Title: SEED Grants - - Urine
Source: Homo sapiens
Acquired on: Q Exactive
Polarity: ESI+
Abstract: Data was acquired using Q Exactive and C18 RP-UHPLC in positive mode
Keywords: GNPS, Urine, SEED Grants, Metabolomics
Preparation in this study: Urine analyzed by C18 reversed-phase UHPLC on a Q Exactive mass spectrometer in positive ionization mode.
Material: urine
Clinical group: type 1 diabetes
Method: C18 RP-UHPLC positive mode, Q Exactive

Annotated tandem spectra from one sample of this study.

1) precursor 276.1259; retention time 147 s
79.0543 0.05 = C6H7+
91.0541 0.10 = C7H7+
93.0698 0.27 = C7H9+
107.0490 0.09 = C7H7O+
107.0854 0.07 = C8H11+
117.0697 0.18 = C9H9+
121.0647 0.28 = C8H9O+
135.0803 0.84 = C9H11O+
136.0837 0.04
137.0596 0.04
145.0647 0.06 = C10H9O+
153.0909 0.18 = C9H13O2+
163.0753 1.00 = C10H11O2+
164.0785 0.05
181.0858 0.81 = C10H13O3+ (loss of C2H9NOS)
182.0890 0.04
199.0963 0.44 = C10H15O4+ (loss of C2H7NS)
213.0579 0.04
259.0994 0.39 = C12H19O4S+ (loss of NH3)
276.1258 0.08 = precursor
Annotation: The ion is C12H22NO4S+. Estimated probability 0.99.

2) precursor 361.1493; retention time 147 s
57.0339 0.13 = C3H5O+
60.0811 0.09
67.0545 0.05 = C5H7+
70.0654 0.07
71.0493 0.10 = C4H7O+
79.0543 0.19 = C6H7+
81.0700 0.11 = C6H9+
85.0284 0.41 = C4H5O2+
93.0698 0.27 = C7H9+
95.0491 0.06 = C6H7O+
95.0854 0.07 = C7H11+
97.0648 0.21 = C6H9O+
105.0699 0.13 = C8H9+
107.0855 0.77 = C8H11+
109.0648 0.10 = C7H9O+
111.0804 0.06 = C7H11O+
119.0854 0.10 = C9H11+
121.1011 0.50 = C9H13+
123.0802 0.05 = C8H11O+
125.0594 0.07 = C7H9O2+
127.0754 0.04 = C7H11O2+
131.0855 0.12 = C10H11+
137.0961 0.10 = C9H13O+
139.1116 0.06 = C9H15O+
141.0181 0.09 = C6H5O4+
145.0496 0.04 = C6H9O4+
149.0961 0.91 = C10H13O+
150.0999 0.04
159.0287 0.05 = C6H7O5+
165.0909 0.10 = C10H13O2+
166.1224 0.05
167.1066 1.00 = C10H15O2+
185.1171 0.24 = C10H17O3+
201.1244 0.05
209.0261 0.06
259.0850 0.17
Annotation: Tentative composition C16H25O9+. Estimated probability 0.77.

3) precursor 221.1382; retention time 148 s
57.0339 0.05 = C3H5O+
59.0496 0.27 = C3H7O+
79.0544 0.04
87.0441 1.00 = C4H7O2+
91.0541 0.03
93.0698 0.04 = C7H9+
97.0647 0.04 = C6H9O+
107.0854 0.13 = C8H11+
119.0855 0.03
121.1011 0.09 = C9H13+
149.0961 0.13 = C10H13O+ (loss of H8O4)
167.1065 0.09 = C10H15O2+ (loss of 3 H2O)
192.0652 0.06
194.0924 0.04
Annotation: C10H21O5+; most likely C10H20O5 as [M+H]+. No structure assigned. Estimated probability 0.97.

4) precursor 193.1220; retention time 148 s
55.0184 0.05 = C3H3O+
55.0547 0.08 = C4H7+
58.0656 0.04
61.0401 0.08
69.0701 0.07 = C5H9+
79.0543 0.06 = C6H7+
81.0700 0.06 = C6H9+
83.0856 0.12 = C6H11+
91.0542 0.18 = C7H7+
93.0699 0.15 = C7H9+
105.0334 0.05 = C7H5O+ (loss of C5H12O)
105.0698 0.36 = C8H9+ (loss of C4H8O2)
107.0854 0.06 = C8H11+ (loss of C4H6O2)
109.0647 0.05 = C7H9O+ (loss of C5H8O)
111.0804 0.20 = C7H11O+ (loss of C5H6O)
117.0697 0.14 = C9H9+ (loss of C3H8O2)
119.0855 0.32 = C9H11+ (loss of C3H6O2)
129.0699 0.05 = C10H9+ (loss of C2H8O2)
129.0910 0.08 = C7H13O2+ (loss of C5H4)
130.0653 0.04
131.0855 0.13 = C10H11+ (loss of C2H6O2)
133.0649 0.11 = C9H9O+ (loss of C3H8O)
133.1011 1.00 = C10H13+ (loss of C2H4O2)
134.1045 0.06
135.0441 0.14 = C8H7O2+ (loss of C4H10)
135.0803 0.38 = C9H11O+ (loss of C3H6O)
146.0598 0.07
147.0800 0.09 = C10H11O+ (loss of C2H6O)
147.1168 0.34 = C11H15+ (loss of CH2O2)
151.1115 0.05 = C10H15O+ (loss of C2H2O)
152.0704 0.17
157.1012 0.08 = C12H13+ (loss of 2 H2O)
165.1275 0.04
175.1116 0.35 = C12H15O+ (loss of H2O)
176.0702 0.05
193.1219 0.31 = precursor
Annotation: The ion is C12H17O2+. Estimated probability 1.00.

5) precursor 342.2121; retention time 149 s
60.0812 0.11
69.0338 0.04 = C4H5O+
79.0544 0.04 = C6H7+
84.0808 0.03
85.0285 0.77 = C4H5O2+
86.0965 0.05
87.0441 0.42 = C4H7O2+
89.0597 0.92 = C4H9O2+
93.0699 0.04 = C7H9+
100.0757 0.11
107.0855 0.13 = C8H11+
113.0597 0.70 = C6H9O2+
114.0662 0.04
121.1012 0.07 = C9H13+
131.0705 0.08 = C6H11O3+
133.0859 1.00 = C6H13O3+
135.0804 0.20 = C9H11O+
144.1021 0.04
149.0960 0.08 = C10H13O+
149.1073 0.04
153.0906 0.04
163.0754 0.07 = C10H11O2+
166.0863 0.03
167.1063 0.09 = C10H15O2+
169.1333 0.13
175.0960 0.04
177.1122 0.10 = C8H17O4+
181.0860 0.13 = C10H13O3+
219.1226 0.06
221.1389 0.08 = C10H21O5+
237.1121 0.16
259.0849 0.12
265.1067 0.12
283.1165 0.04
307.1745 0.35 = C14H27O7+ (loss of H2O + NH3)
308.1771 0.04
Annotation: C14H32NO8+; most likely C14H28O8 as [M+NH4]+. No structure assigned. Likely class: Organooxygen compounds. Estimated probability 0.98.

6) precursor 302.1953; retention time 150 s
60.0812 0.12 = C3H10N+
70.0654 0.07 = C4H8N+
81.0700 0.21 = C6H9+
85.0284 0.19 = C4H5O2+
99.0804 1.00 = C6H11O+
100.0836 0.03
114.0549 0.06 = C5H8NO2+
116.0705 0.06 = C5H10NO2+
130.0650 0.04
132.0807 0.07 = C9H10N+
144.0807 0.05 = C10H10N+
144.1016 0.04
159.0912 0.27
159.1018 0.04
170.0599 0.08
243.1225 0.08 = C12H19O5+ (loss of C3H9N)
285.1227 0.13
302.1954 0.65 = precursor
Annotation: C15H28NO5+; most likely C15H27NO5 as [M+H]+. No structure assigned. Estimated probability 0.90.
Possible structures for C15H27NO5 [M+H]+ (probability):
- CC1CCCC(CC(=O)OC(CC(=O)[O-])C[N+](C)(C)C)O1 (in silico) (0.12)
- CCC1CCC(CC(=O)OC(CC(=O)[O-])C[N+](C)(C)C)O1 (in silico) (0.03)
- other (0.85)

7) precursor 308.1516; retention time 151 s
67.0545 0.12 = C5H7+
71.0494 0.53 = C4H7O+
79.0543 0.03
81.0699 0.10 = C6H9+
85.0287 0.03
85.0648 0.66 = C5H9O+
88.0393 0.03
91.0542 0.13 = C7H7+
93.0698 0.08 = C7H9+
97.0645 0.03
105.0003 0.03
105.0699 0.07 = C8H9+
107.0855 0.15 = C8H11+
109.1012 0.26 = C8H13+
113.0597 0.04 = C6H9O2+
122.0270 0.10 = C3H8NO2S+
123.1168 0.07 = C9H15+
125.0961 0.05 = C8H13O+
130.0499 0.04
133.1011 0.64 = C10H13+
139.1115 0.05 = C9H15O+
151.1117 0.61 = C10H15O+
152.1150 0.04
153.0912 0.07 = C9H13O2+
157.1225 0.03
169.1222 1.00 = C10H17O2+
170.1254 0.05
181.0859 0.06 = C10H13O3+
187.1327 0.10 = C10H19O3+
199.0969 0.03
201.0947 0.05 = C10H17O2S+
245.1204 0.04
255.1225 0.03
290.1398 0.04
291.1254 0.24 = C13H23O5S+ (loss of NH3)
308.1514 0.17 = precursor
Annotation: The ion is C13H26NO5S+. Likely class: Carboxylic acids and derivatives. Estimated probability 0.98.

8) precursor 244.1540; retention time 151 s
61.0400 0.16
67.0545 0.09 = C5H7+
69.0701 0.12 = C5H9+
71.0494 0.19 = C4H7O+
79.0543 0.12 = C6H7+
81.0699 0.09 = C6H9+
91.0541 0.10 = C7H7+
93.0698 0.10 = C7H9+
97.0648 0.12 = C6H9O+
105.0698 0.09 = C8H9+
107.0855 0.09 = C8H11+
109.0646 0.11 = C7H9O+
111.0439 0.10 = C6H7O2+
113.0596 0.21 = C6H9O2+
119.0855 0.28 = C9H11+
121.1011 0.14 = C9H13+
125.0596 0.14 = C7H9O2+
133.1010 0.14 = C10H13+
135.1167 0.26 = C10H15+
143.0704 0.09 = C7H11O3+
145.1012 0.13 = C11H13+ (loss of CH9NO4)
147.0805 0.18 = C10H11O+ (loss of C2H11NO3)
161.0960 0.35 = C11H13O+ (loss of CH9NO3)
162.0996 0.09
163.1116 0.31 = C11H15O+ (loss of CH7NO3)
165.0909 0.14 = C10H13O2+ (loss of C2H9NO2)
179.1066 0.21 = C11H15O2+ (loss of CH7NO2)
180.1381 0.70 = C11H18NO+ (loss of CH2O2 + H2O)
189.0909 0.15
191.1066 0.19 = C12H15O2+ (loss of 2 H2O + NH3)
198.1487 1.00 = C11H20NO2+ (loss of CH2O2)
207.1015 0.16
209.1175 0.13 = C12H17O3+ (loss of H2O + NH3)
225.1122 0.19
226.1438 0.22 = C12H20NO3+ (loss of H2O)
244.1541 0.28 = precursor
Annotation: The ion is C12H22NO4+. Estimated probability 1.00.

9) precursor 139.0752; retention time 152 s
55.0183 0.10 = C3H3O+ (loss of C5H8O)
55.0547 0.24 = C4H7+ (loss of C4H4O2)
56.9652 0.49
57.0340 0.08 = C3H5O+ (loss of C5H6O)
61.0401 0.05
67.0545 0.28 = C5H7+ (loss of C3H4O2)
69.0701 0.17 = C5H9+ (loss of C3H2O2)
79.0544 0.42 = C6H7+ (loss of C2H4O2)
80.0576 0.06
81.0699 0.13 = C6H9+ (loss of C2H2O2)
82.0652 0.08
82.0732 0.08
83.0492 0.21 = C5H7O+ (loss of C3H4O)
83.0856 0.12 = C6H11+ (loss of C2O2)
91.0541 0.16 = C7H7+ (loss of CH4O2)
93.0698 0.66 = C7H9+ (loss of CH2O2)
94.0650 0.12
95.0491 0.45 = C6H7O+ (loss of C2H4O)
95.0854 0.18 = C7H11+ (loss of CO2)
97.0283 0.10 = C5H5O2+ (loss of C3H6)
97.0647 1.00 = C6H9O+ (loss of C2H2O)
98.0235 0.08
98.0600 0.05
98.9867 0.07
110.0601 0.16
111.0554 0.09
111.0802 0.15 = C7H11O+ (loss of CO)
116.9659 0.06
116.9968 0.09
121.0394 0.30
121.0646 0.18 = C8H9O+ (loss of H2O)
121.0758 0.06
121.1012 0.10
122.0599 0.35
135.0075 0.15
139.0751 0.43 = precursor
Annotation: The ion is C8H11O2+. Estimated probability 0.99.

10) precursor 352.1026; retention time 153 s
85.0285 0.04 = C4H5O2+
99.0804 0.03
130.0651 1.00 = C9H8N+
131.0686 0.05
141.0181 0.08 = C6H5O4+
144.0807 0.06 = C10H10N+
159.1129 0.06
172.0757 0.19 = C11H10NO+
176.0706 0.75 = C10H10NO2+
177.0741 0.05
218.0814 0.07 = C12H12NO3+
288.0859 0.04
316.0812 0.04
Annotation: C16H18NO8+; most likely C16H17NO8 as [M+H]+. No structure assigned. Estimated probability 1.00.
Possible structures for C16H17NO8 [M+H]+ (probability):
- O=C(O)Cc1cn(C2OC(C(=O)O)C(O)C(O)C2O)c2ccccc12 (in silico) (0.19)
- Indolylacetylglucuronide, O=C(Cc1c[nH]c2ccccc12)OC1OC(C(=O)O)C(O)C(O)C1O (0.04)
- other (0.77)

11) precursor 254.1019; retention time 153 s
76.0395 0.21 = C2H6NO2+
79.0543 0.08 = C6H7+
81.0336 0.04 = C5H5O+
81.0700 0.05 = C6H9+
85.0285 0.11 = C4H5O2+
91.0542 0.14 = C7H7+
93.0699 0.04
95.0490 0.03
105.0699 0.64 = C8H9+
107.0855 0.03
109.0647 0.07 = C7H9O+
115.0542 0.05 = C9H7+
117.0697 0.05 = C9H9+
119.0491 0.19 = C8H7O+
123.0804 0.03
133.0647 1.00 = C9H9O+
134.0683 0.04
135.0804 0.03
148.0753 0.03
151.0753 0.09 = C9H11O2+
161.0597 0.50 = C10H9O2+ (loss of C2H7NO3)
162.0635 0.03
179.0706 0.05 = C10H11O3+ (loss of C2H5NO2)
188.0707 0.03
197.0804 0.04
208.0966 0.09 = C11H14NO3+ (loss of CH2O2)
217.1223 0.04
231.0540 0.05
235.1318 0.04
Annotation: C12H16NO5+; most likely C12H15NO5 as [M+H]+. No structure assigned. Estimated probability 0.81.

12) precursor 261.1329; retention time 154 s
67.0545 0.07 = C5H7+
69.0702 0.20 = C5H9+
79.0544 0.09 = C6H7+
81.0335 0.10 = C5H5O+
85.0285 0.14 = C4H5O2+
91.0541 0.11 = C7H7+
93.0698 0.05 = C7H9+
97.0647 0.12 = C6H9O+
105.0698 0.06 = C8H9+
107.0490 0.08 = C7H7O+
109.0284 0.22 = C6H5O2+
111.0440 0.06 = C6H7O2+
117.0698 0.09 = C9H9+
119.0855 0.37 = C9H11+
121.1011 0.08 = C9H13+
125.0596 0.70 = C7H9O2+
129.0546 0.05 = C6H9O3+
133.1011 0.20 = C10H13+
137.0960 0.18 = C9H13O+
143.0702 0.35 = C7H11O3+
143.0853 0.07 = C11H11+
147.0803 0.21 = C10H11O+
160.0758 0.05
161.0959 0.61 = C11H13O+
163.1116 0.06 = C11H15O+ (loss of CH6O5)
165.0910 0.32 = C10H13O2+ (loss of C2H8O4)
171.0802 0.07 = C12H11O+ (loss of H10O5)
179.1066 0.32 = C11H15O2+ (loss of CH6O4)
183.1015 0.26 = C10H15O3+ (loss of C2H6O3)
189.0909 0.50 = C12H13O2+ (loss of H8O4)
201.1121 0.05 = C10H17O4+ (loss of C2H4O2)
202.0860 0.06
207.1015 0.52 = C12H15O3+ (loss of 3 H2O)
225.1122 1.00 = C12H17O4+ (loss of 2 H2O)
226.1155 0.06
243.1224 0.40 = C12H19O5+ (loss of H2O)
Annotation: C12H21O6+; most likely C12H20O6 as [M+H]+. No structure assigned. Estimated probability 0.98.
